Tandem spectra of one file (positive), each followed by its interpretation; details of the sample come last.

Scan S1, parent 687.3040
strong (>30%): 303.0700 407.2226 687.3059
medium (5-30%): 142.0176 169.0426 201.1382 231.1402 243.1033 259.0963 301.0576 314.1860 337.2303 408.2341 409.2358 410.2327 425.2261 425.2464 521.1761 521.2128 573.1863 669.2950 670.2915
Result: The ion is C34H48NaO13+. Eluted at 88 s.
Assigned peaks: 687.3059 C34H48NaO13+ precursor | 669.2950 C34H46NaO12+ (loss of H2O) | 425.2464 C28H34NaO2+ | 410.2327 C22H34O7+• | 408.2341 C26H32O4+• | 314.1860 C18H27NaO3+• | 303.0700 C10H16NaO9+ | 301.0576 C12H13O9+ | 259.0963 C13H16NaO4+ | 243.1033 C15H15O3+ | 231.1402 C15H19O2+

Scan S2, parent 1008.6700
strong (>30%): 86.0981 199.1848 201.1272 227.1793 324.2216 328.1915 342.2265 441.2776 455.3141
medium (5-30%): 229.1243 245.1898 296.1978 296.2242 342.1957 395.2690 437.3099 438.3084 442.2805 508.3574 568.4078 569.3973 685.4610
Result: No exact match. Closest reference: Surfactin B, CC(C)CCCCCCCCC1CC(=O)NC(CCC(=O)O)C(=O)NC(CC(C)C)C(=O)NC(CC(C)C)C(=O)NC(C(C)C)C(=O)NC(CC(=O)O)C(=O)NC(CC(C)C)C(=O)NC(CC(C)C)C(=O)O1 ([M+H]+ 1022.6748), shifted by -14.0157 (-CH2). That gives C51H89N7O13 ([M+H]+). The formula is firmer than the structure. Eluted at 608 s.
Assigned peaks: 395.2690 C20H35N4O4+ | 245.1898 C15H23N3+• | 201.1272 C12H15N3+•

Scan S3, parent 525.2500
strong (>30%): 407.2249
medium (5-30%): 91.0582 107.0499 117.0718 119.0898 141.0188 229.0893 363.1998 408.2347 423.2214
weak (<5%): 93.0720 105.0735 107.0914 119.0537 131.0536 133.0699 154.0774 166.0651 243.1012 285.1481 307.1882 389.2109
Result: The ion is C28H38NaO8+. Eluted at 159 s.
Assigned peaks: 423.2214 C26H31O5+ | 407.2249 C26H31O4+ | 141.0188 C6H5O4+ | 107.0499 C7H7O+

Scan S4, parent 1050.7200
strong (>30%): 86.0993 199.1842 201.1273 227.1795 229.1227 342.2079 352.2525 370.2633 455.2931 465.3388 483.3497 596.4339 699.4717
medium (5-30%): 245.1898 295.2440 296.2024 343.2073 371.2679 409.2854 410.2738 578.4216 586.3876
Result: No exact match. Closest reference: Surfactin C, CC(C)CCCCCCCCCC1CC(=O)NC(CCC(=O)O)C(=O)NC(CC(C)C)C(=O)NC(CC(C)C)C(=O)NC(C(C)C)C(=O)NC(CC(=O)O)C(=O)NC(CC(C)C)C(=O)NC(CC(C)C)C(=O)O1 ([M+H]+ 1036.6904), shifted by +14.0157 (+CH2). So [M+H]+ of C54H95N7O13. The scaffold is a hypothesis. Eluted at 685 s.
Assigned peaks: 370.2633 C21H32N5O+ | 352.2525 C21H30N5+ | 342.2079 C21H28NO3+ | 296.2024 C20H26NO+ | 295.2440 C22H31+ | 245.1898 C15H23N3+• | 229.1227 C13H15N3O+• | 201.1273 C12H15N3+•

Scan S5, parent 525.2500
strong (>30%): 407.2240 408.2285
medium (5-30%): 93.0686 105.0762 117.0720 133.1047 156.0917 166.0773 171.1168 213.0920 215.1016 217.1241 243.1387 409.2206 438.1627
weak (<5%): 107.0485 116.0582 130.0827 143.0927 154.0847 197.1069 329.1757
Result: The ion is C28H38NaO8+. Eluted at 214 s.
Assigned peaks: 409.2206 C20H34NaO7+ | 243.1387 C16H19O2+ | 217.1241 C14H17O2+ | 213.0920 C14H13O2+

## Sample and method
Organism: Bacillus velezensis
MS platform: Xevo G2 Q-Tof
Preparation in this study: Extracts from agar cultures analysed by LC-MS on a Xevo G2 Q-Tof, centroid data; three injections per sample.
Sample metadata: medium: LB; treatment: monoculture (no co-culture partner)
Data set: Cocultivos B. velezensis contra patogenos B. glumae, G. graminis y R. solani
